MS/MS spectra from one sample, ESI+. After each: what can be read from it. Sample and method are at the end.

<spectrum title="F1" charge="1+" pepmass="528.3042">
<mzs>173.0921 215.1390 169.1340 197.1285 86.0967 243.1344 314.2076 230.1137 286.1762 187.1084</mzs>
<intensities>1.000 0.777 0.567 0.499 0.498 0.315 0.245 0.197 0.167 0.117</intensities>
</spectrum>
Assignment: Likely formula C24H41N5O8 ([M+H]+, ion C24H42N5O8+). (p = 0.96). Observed at 2.3 min.
Annotated peaks: 314.2076 C15H28N3O4+; 286.1762 C13H24N3O4+; 243.1344 C11H19N2O4+; 230.1137 C9H16N3O4+; 215.1390 C10H19N2O3+; 197.1285 C10H17N2O2+; 187.1084 C8H15N2O3+; 173.0921 C7H13N2O3+; 169.1340 C9H17N2O+; 86.0967 C5H12N+

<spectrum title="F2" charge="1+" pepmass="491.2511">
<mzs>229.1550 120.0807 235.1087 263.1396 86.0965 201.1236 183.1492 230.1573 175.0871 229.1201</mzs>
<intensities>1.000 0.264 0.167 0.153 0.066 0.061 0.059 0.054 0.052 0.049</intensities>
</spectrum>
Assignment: The ion is C24H35N4O7+. (p = 0.91). Observed at 2.8 min.
Annotated peaks: 263.1396 C14H19N2O3+; 235.1087 C12H15N2O3+; 229.1550 C11H21N2O3+; 201.1236 C9H17N2O3+; 183.1492 C10H19N2O+; 175.0871 C10H11N2O+; 120.0807 C8H10N+; 86.0965 C5H12N+

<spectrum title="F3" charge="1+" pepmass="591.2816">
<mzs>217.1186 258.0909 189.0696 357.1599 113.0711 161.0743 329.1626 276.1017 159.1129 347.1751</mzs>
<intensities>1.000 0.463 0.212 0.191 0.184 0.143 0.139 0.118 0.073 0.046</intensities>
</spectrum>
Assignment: Likely formula C24H42N6O9S ([M+H]+, ion C24H43N6O9S+). (p = 0.99). Observed at 2.1 min.
Chance of each structure for C24H42N6O9S [M+H]+: CSCCC(NC(=O)CN)C(=O)NC(CO)C(=O)NC(C(=O)N1CCCC1C(=O)NC(C(=O)O)C(C)O)C(C)C (in silico): 0.17; something else: 0.83
Annotated peaks: 357.1599 C15H25N4O4S+; 329.1626 C13H29O7S+; 217.1186 C9H17N2O4+; 161.0743 C6H13N2OS+; 159.1129 C7H15N2O2+; 113.0711 C5H9N2O+

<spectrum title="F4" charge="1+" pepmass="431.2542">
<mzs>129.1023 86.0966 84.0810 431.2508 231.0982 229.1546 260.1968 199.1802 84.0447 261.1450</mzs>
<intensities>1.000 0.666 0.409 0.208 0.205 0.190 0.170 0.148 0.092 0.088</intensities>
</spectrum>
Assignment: Best formula C24H34N2O5 as [M+H]+; not identified further. Observed at 1.7 min.
Annotated peaks: 431.2508 C24H35N2O5+ precursor; 261.1450 C11H21N2O5+ (C13H14 lost); 231.0982 C9H15N2O5+; 229.1546 C11H21N2O3+; 199.1802 C11H23N2O+; 129.1023 C6H13N2O+; 86.0966 C5H12N+; 84.0810 C5H10N+; 84.0447 C4H6NO+

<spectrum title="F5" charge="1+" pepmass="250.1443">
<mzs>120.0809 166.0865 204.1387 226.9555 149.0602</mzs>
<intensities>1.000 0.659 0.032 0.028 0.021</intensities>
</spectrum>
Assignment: The ion is C14H20NO3+. (p = 1.00). Observed at 3.4 min.
Annotated peaks: 166.0865 C9H12NO2+ (C5H8O lost); 120.0809 C8H10N+ (C6H10O3 lost)

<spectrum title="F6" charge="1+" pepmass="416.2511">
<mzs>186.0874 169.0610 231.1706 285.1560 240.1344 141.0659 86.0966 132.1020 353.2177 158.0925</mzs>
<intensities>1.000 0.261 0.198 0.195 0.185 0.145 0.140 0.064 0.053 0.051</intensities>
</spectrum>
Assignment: Likely formula C18H33N5O6 ([M+H]+, ion C18H34N5O6+). (p = 1.00). Observed at 2.0 min.
Annotated peaks: 353.2177 C17H29N4O4+ (CH5NO2 lost); 285.1560 C12H21N4O4+ (C6H13NO2 lost); 240.1344 C11H18N3O3+ (C7H16N2O3 lost); 231.1706 C11H23N2O3+ (C7H11N3O3 lost); 186.0874 C7H12N3O3+; 169.0610 C7H9N2O3+; 158.0925 C6H12N3O2+; 141.0659 C6H9N2O2+; 132.1020 C6H14NO2+; 86.0966 C5H12N+

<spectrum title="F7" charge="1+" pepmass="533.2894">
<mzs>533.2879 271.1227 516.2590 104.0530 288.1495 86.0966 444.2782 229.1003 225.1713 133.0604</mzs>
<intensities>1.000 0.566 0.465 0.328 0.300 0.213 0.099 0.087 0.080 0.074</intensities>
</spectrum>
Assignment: Likely formula C21H40N8O6S ([M+H]+, ion C21H41N8O6S+). (p = 0.98). Observed at 2.0 min.
Annotated peaks: 533.2879 C21H41N8O6S+ precursor; 516.2590 C21H38N7O6S+ (NH3 lost); 225.1713 C11H21N4O+; 133.0604 C4H9N2O3+; 104.0530 C4H10NS+; 86.0966 C5H12N+

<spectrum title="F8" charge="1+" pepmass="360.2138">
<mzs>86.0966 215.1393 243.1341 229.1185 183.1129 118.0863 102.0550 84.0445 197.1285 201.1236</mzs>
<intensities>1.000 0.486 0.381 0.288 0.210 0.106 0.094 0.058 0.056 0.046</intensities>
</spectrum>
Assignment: Likely formula C16H29N3O6 ([M+H]+, ion C16H30N3O6+). (p = 0.98). Observed at 2.0 min.
Chance of each structure for C16H29N3O6 [M+H]+: Ile-Glu-Val, CCC(C)C(N)C(=O)NC(CCC(=O)O)C(=O)NC(C(=O)O)C(C)C: 0.43; Leu-Glu-Val, CC(C)CC(N)C(=O)NC(CCC(=O)O)C(=O)NC(C(=O)O)C(C)C: 0.09; something else: 0.48
Annotated peaks: 243.1341 C11H19N2O4+ (C5H11NO2 lost); 229.1185 C10H17N2O4+ (C6H13NO2 lost); 215.1393 C10H19N2O3+ (C6H11NO3 lost); 201.1236 C9H17N2O3+ (C7H13NO3 lost); 197.1285 C10H17N2O2+ (C6H13NO4 lost); 183.1129 C9H15N2O2+ (C7H15NO4 lost); 118.0863 C5H12NO2+; 102.0550 C4H8NO2+; 86.0966 C5H12N+; 84.0445 C4H6NO+

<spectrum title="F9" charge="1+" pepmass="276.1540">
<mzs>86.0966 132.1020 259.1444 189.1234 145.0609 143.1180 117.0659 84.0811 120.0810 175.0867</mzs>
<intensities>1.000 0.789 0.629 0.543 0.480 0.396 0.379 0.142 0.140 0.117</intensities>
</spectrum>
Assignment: Likely formula C11H21N3O5 ([M+H]+, ion C11H22N3O5+). (p = 0.96). Observed at 1.0 min.
Chance of each structure for C11H21N3O5 [M+H]+: Ser-Gly-Leu, CC(C)CC(NC(=O)CNC(=O)C(N)CO)C(=O)O: 0.28; Ser-Gly-Ile, CCC(C)C(NC(=O)CNC(=O)C(N)CO)C(=O)O: 0.09; something else: 0.63
Annotated peaks: 189.1234 C8H17N2O3+ (C3H5NO2 lost); 175.0867 C10H11N2O+ (CH11NO4 lost); 145.0609 C5H9N2O3+ (C6H13NO2 lost); 143.1180 C7H15N2O+ (C4H7NO4 lost); 132.1020 C6H14NO2+ (C5H8N2O3 lost); 120.0810 C8H10N+ (C3H12N2O5 lost); 117.0659 C4H9N2O2+ (C7H13NO3 lost); 86.0966 C5H12N+ (C6H10N2O5 lost); 84.0811 C5H10N+ (C6H12N2O5 lost)

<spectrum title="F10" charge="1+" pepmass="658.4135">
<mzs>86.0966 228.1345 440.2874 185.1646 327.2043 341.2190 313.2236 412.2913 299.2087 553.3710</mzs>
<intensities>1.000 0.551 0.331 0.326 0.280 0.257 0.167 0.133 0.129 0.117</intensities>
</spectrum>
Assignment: Likely formula C30H55N7O9 ([M+H]+, ion C30H56N7O9+). (p = 0.98). Observed at 2.7 min.
Annotated peaks: 553.3710 C27H49N6O6+ (C3H7NO3 lost); 341.2190 C16H29N4O4+; 313.2236 C15H29N4O3+; 299.2087 C14H27N4O3+; 228.1345 C10H18N3O3+; 185.1646 C10H21N2O+; 86.0966 C5H12N+

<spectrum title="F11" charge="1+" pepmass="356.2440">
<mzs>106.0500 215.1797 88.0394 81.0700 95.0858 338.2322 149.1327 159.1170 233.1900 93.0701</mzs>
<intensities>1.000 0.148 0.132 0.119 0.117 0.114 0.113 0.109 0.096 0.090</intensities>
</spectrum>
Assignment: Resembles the [M+H]+ spectrum of FA 15:1 amide of serine (m/z 328.2482); the precursor differs by +CO. That gives C19H33NO5 ([M+H]+). The formula is firmer than the structure. Observed at 3.2 min.
Annotated peaks: 338.2322 C19H32NO4+ (H2O lost); 233.1900 C16H25O+ (C3H9NO4 lost); 149.1327 C11H17+; 106.0500 C3H8NO3+; 95.0858 C7H11+; 93.0701 C7H9+; 88.0394 C3H6NO2+; 81.0700 C6H9+

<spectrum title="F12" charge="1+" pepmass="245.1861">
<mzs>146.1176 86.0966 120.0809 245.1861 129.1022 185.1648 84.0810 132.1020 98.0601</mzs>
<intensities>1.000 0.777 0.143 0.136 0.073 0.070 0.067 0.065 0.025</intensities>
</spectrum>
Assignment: Level 3: C12H24N2O3 | [M+H]+ | H-Leu-Ile-OH or isomer | CCC(C)C(NC(=O)C(N)CC(C)C)C(=O)O. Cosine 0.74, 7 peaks. Observed at 2.4 min.
Annotated peaks: 245.1861 C12H25N2O3+ precursor; 185.1648 C10H21N2O+ (C2H4O2 lost); 146.1176 C7H16NO2+ (C5H9NO lost); 132.1020 C6H14NO2+ (C6H11NO lost); 129.1022 C6H13N2O+ (C6H12O2 lost); 120.0809 C8H10N+ (C4H15NO3 lost); 86.0966 C5H12N+ (C7H13NO3 lost); 84.0810 C5H10N+ (C7H15NO3 lost)

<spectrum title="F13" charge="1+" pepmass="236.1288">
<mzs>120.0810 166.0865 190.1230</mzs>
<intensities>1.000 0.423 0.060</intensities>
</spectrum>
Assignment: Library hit: Phe-C4:0; C13H17NO3; [M+H]+; c1cccc(CC(NC(=O)CCC)C(=O)O)c1. Observed at 3.1 min.
Annotated peaks: 190.1230 C12H16NO+ (CH2O2 lost); 166.0865 C9H12NO2+ from *NC(Cc1ccccc1)C(=O)O; 120.0810 C8H10N+ phenylalanine immonium

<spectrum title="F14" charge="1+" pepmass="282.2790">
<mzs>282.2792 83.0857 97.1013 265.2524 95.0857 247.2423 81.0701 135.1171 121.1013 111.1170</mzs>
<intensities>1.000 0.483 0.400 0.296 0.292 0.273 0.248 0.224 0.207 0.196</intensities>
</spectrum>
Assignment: The ion is C18H36NO+. (p = 1.00). Observed at 5.7 min.
Annotated peaks: 282.2792 C18H36NO+ precursor; 265.2524 C18H33O+ (NH3 lost); 247.2423 C18H31+ (H2O + NH3 lost); 135.1171 C10H15+ (C8H21NO lost); 121.1013 C9H13+ (C9H23NO lost); 111.1170 C8H15+ (C10H21NO lost); 97.1013 C7H13+ (C11H23NO lost); 95.0857 C7H11+ (C11H25NO lost); 83.0857 C6H11+ (C12H25NO lost); 81.0701 C6H9+

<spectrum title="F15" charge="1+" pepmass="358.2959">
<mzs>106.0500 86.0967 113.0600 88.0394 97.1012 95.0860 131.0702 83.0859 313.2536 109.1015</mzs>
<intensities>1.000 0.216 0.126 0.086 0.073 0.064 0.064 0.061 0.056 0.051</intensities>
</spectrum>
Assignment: The ion is C20H40NO4+. (p = 1.00). Observed at 5.5 min.
Annotated peaks: 131.0702 C6H11O3+; 113.0600 C6H9O2+; 109.1015 C8H13+; 106.0500 C3H8NO3+; 97.1012 C7H13+; 95.0860 C7H11+; 88.0394 C3H6NO2+; 86.0967 C5H12N+; 83.0859 C6H11+

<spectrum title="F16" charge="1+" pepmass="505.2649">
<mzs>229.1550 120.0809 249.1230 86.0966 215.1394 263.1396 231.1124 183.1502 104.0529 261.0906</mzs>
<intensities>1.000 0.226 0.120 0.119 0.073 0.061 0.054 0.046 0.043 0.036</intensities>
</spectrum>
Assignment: The ion is C25H37N4O7+. (p = 0.99). Observed at 2.8 min.
Annotated peaks: 263.1396 C14H19N2O3+; 249.1230 C13H17N2O3+; 231.1124 C13H15N2O2+; 229.1550 C11H21N2O3+; 215.1394 C10H19N2O3+; 183.1502 C10H19N2O+; 120.0809 C8H10N+; 86.0966 C5H12N+

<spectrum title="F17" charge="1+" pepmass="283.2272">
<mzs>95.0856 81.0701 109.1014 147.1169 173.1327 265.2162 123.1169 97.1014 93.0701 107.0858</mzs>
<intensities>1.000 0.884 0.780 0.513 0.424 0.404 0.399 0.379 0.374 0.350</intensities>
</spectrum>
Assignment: The ion is C17H31O3+. (p = 0.99). Observed at 4.1 min.
Annotated peaks: 265.2162 C17H29O2+ (H2O lost); 147.1169 C11H15+ (C6H16O3 lost); 123.1169 C9H15+ (C8H16O3 lost); 109.1014 C8H13+ (C9H18O3 lost); 107.0858 C8H11+ (C9H20O3 lost); 97.1014 C7H13+ (C10H18O3 lost); 95.0856 C7H11+ (C10H20O3 lost); 93.0701 C7H9+ (C10H22O3 lost); 81.0701 C6H9+

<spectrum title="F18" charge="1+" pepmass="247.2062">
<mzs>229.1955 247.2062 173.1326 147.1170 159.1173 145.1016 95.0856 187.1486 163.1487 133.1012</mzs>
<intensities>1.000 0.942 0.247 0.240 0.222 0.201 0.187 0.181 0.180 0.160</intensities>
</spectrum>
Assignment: The ion is C17H27O+. (p = 1.00). Observed at 4.1 min.
Annotated peaks: 247.2062 C17H27O+ precursor; 229.1955 C17H25+ (H2O lost); 187.1486 C14H19+ (C3H8O lost); 173.1326 C13H17+ (C4H10O lost); 163.1487 C12H19+ (C5H8O lost); 159.1173 C12H15+ (C5H12O lost); 147.1170 C11H15+ (C6H12O lost); 145.1016 C11H13+ (C6H14O lost); 133.1012 C10H13+ (C7H14O lost); 95.0856 C7H11+ (C10H16O lost)

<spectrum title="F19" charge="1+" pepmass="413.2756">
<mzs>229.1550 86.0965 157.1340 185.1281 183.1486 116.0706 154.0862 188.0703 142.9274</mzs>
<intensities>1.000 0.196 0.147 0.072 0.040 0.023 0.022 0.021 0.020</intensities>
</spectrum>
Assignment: Likely formula C20H36N4O5 ([M+H]+, ion C20H37N4O5+). (p = 0.96). Observed at 2.6 min.
Annotated peaks: 229.1550 C11H21N2O3+ (C9H16N2O2 lost); 185.1281 C9H17N2O2+; 157.1340 C8H17N2O+; 86.0965 C5H12N+

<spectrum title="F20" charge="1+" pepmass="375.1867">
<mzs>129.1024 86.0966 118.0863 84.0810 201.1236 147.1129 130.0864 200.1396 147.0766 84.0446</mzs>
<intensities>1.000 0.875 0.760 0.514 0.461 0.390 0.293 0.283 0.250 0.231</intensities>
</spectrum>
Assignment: Likely formula C15H26N4O7 ([M+H]+, ion C15H27N4O7+). (p = 0.91). Observed at 0.6 min.
Annotated peaks: 201.1236 C9H17N2O3+ (C6H10N2O4 lost); 200.1396 C9H18N3O2+ (C6H9NO5 lost); 147.1129 C6H15N2O2+; 147.0766 C5H11N2O3+; 130.0864 C6H12NO2+; 129.1024 C6H13N2O+; 118.0863 C5H12NO2+; 86.0966 C5H12N+; 84.0810 C5H10N+; 84.0446 C4H6NO+

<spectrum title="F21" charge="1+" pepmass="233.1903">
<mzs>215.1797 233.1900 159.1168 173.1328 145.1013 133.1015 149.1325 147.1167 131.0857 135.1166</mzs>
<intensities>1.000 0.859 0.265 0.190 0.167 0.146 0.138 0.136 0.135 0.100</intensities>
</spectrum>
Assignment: The ion is C16H25O+. (p = 1.00). Observed at 3.7 min.
Annotated peaks: 233.1900 C16H25O+ precursor; 215.1797 C16H23+ (H2O lost); 173.1328 C13H17+ (C3H8O lost); 159.1168 C12H15+ (C4H10O lost); 149.1325 C11H17+ (C5H8O lost); 147.1167 C11H15+ (C5H10O lost); 145.1013 C11H13+ (C5H12O lost); 135.1166 C10H15+ (C6H10O lost); 133.1015 C10H13+ (C6H12O lost); 131.0857 C10H11+ (C6H14O lost)

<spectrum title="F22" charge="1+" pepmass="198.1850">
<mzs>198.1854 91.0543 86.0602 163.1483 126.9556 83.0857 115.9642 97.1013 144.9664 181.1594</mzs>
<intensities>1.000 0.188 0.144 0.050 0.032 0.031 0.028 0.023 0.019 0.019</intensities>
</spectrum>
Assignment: Likely formula C12H23NO ([M+H]+, ion C12H24NO+). (p = 0.94). Observed at 4.8 min.
Annotated peaks: 198.1854 C12H24NO+ precursor; 181.1594 C12H21O+ (NH3 lost); 163.1483 C12H19+ (H2O + NH3 lost); 97.1013 C7H13+ (C5H11NO lost); 91.0543 C7H7+ (C5H17NO lost); 86.0602 C4H8NO+ (C8H16 lost); 83.0857 C6H11+ (C6H13NO lost)

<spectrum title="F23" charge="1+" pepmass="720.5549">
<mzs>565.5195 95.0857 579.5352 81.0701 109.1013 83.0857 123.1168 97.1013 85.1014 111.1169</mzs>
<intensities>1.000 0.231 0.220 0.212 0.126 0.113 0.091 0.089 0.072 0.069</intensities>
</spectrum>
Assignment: The ion is C39H79NO8P+. (p = 1.00). Observed at 5.6 min.
Annotated peaks: 579.5352 C37H71O4+ (C2H8NO4P lost); 565.5195 C36H69O4+ (C3H10NO4P lost); 123.1168 C9H15+; 111.1169 C8H15+; 109.1013 C8H13+; 97.1013 C7H13+; 95.0857 C7H11+; 85.1014 C6H13+; 83.0857 C6H11+; 81.0701 C6H9+

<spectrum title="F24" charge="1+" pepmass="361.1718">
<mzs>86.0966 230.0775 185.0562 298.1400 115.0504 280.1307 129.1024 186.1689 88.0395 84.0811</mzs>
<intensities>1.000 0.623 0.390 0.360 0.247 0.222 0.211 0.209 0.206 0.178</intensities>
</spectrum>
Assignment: Likely formula C14H24N4O7 ([M+H]+, ion C14H25N4O7+). (p = 0.99). Observed at 0.7 min.
Annotated peaks: 298.1400 C13H20N3O5+ (CH5NO2 lost); 230.0775 C8H12N3O5+ (C6H13NO2 lost); 185.0562 C7H9N2O4+ (C7H16N2O3 lost); 129.1024 C6H13N2O+; 115.0504 C4H7N2O2+; 88.0395 C3H6NO2+; 86.0966 C5H12N+; 84.0811 C5H10N+

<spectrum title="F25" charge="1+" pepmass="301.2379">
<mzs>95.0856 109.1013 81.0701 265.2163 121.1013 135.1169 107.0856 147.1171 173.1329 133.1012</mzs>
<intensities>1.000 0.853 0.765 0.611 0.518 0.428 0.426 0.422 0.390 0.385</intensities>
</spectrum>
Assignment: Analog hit: 13,14-dihydro Prostaglandin F1-alpha | CCCCCC(O)CCC1C(O)CC(O)C1CCCCCCC(=O)O | [M+H]+ | delta -58.0419 | -C3H6O. That gives C17H32O4 ([M+H]+). The formula is firmer than the structure. Observed at 4.4 min.
Annotated peaks: 265.2163 C17H29O2+ (2 H2O lost); 147.1171 C11H15+ (C6H18O4 lost); 135.1169 C10H15+ (C7H18O4 lost); 133.1012 C10H13+ (C7H20O4 lost); 121.1013 C9H13+ (C8H20O4 lost); 109.1013 C8H13+ (C9H20O4 lost); 107.0856 C8H11+ (C9H22O4 lost); 95.0856 C7H11+; 81.0701 C6H9+

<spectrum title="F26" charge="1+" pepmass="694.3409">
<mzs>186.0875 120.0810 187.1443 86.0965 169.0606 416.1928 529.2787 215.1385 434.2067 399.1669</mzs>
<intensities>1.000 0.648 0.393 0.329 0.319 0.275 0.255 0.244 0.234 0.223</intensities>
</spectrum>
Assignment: Likely formula C31H47N7O11 ([M+H]+, ion C31H48N7O11+). (p = 0.99). Observed at 2.5 min.
Annotated peaks: 434.2067 C22H30N2O7+•; 215.1385 C10H19N2O3+; 187.1443 C9H19N2O2+; 186.0875 C7H12N3O3+; 169.0606 C7H9N2O3+; 120.0810 C8H10N+; 86.0965 C5H12N+

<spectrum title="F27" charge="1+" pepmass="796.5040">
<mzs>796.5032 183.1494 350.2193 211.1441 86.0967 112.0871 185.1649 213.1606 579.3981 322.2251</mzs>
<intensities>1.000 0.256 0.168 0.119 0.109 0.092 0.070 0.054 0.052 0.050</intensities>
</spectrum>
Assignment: Likely formula C36H65N11O9 ([M+H]+, ion C36H66N11O9+). (p = 0.92). Observed at 2.4 min.
Annotated peaks: 796.5032 C36H66N11O9+ precursor; 350.2193 C17H28N5O3+; 213.1606 C11H21N2O2+; 211.1441 C11H19N2O2+; 185.1649 C10H21N2O+; 183.1494 C10H19N2O+; 112.0871 C5H10N3+; 86.0967 C5H12N+

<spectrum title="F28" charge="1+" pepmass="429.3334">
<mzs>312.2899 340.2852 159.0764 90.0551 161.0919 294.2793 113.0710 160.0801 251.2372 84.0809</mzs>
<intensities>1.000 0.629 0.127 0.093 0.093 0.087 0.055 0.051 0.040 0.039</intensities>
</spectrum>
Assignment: Likely formula C23H44N2O5 ([M+H]+, ion C23H45N2O5+). (p = 0.97). Observed at 5.4 min.
Chance of each structure for C23H44N2O5 [M+H]+: CCCCCCCCCCCCCCC(O)CC(=O)NC(C)C(=O)NC(C)C(=O)O (in silico): 0.17; something else: 0.83
Annotated peaks: 340.2852 C20H38NO3+ (C3H7NO2 lost); 312.2899 C19H38NO2+ (C4H7NO3 lost); 294.2793 C19H36NO+ (C4H9NO4 lost); 251.2372 C17H31O+ (C6H14N2O4 lost); 161.0919 C6H13N2O3+; 159.0764 C6H11N2O3+; 113.0710 C5H9N2O+; 90.0551 C3H8NO2+

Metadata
Organism or sample type: Bacillus subtilis
Acquired on: Q Exactive
Study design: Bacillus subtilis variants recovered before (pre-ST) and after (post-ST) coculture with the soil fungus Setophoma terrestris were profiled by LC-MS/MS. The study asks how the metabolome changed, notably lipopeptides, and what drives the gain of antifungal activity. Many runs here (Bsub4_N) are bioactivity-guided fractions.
Study: Bacillus-Fungus interaction IV
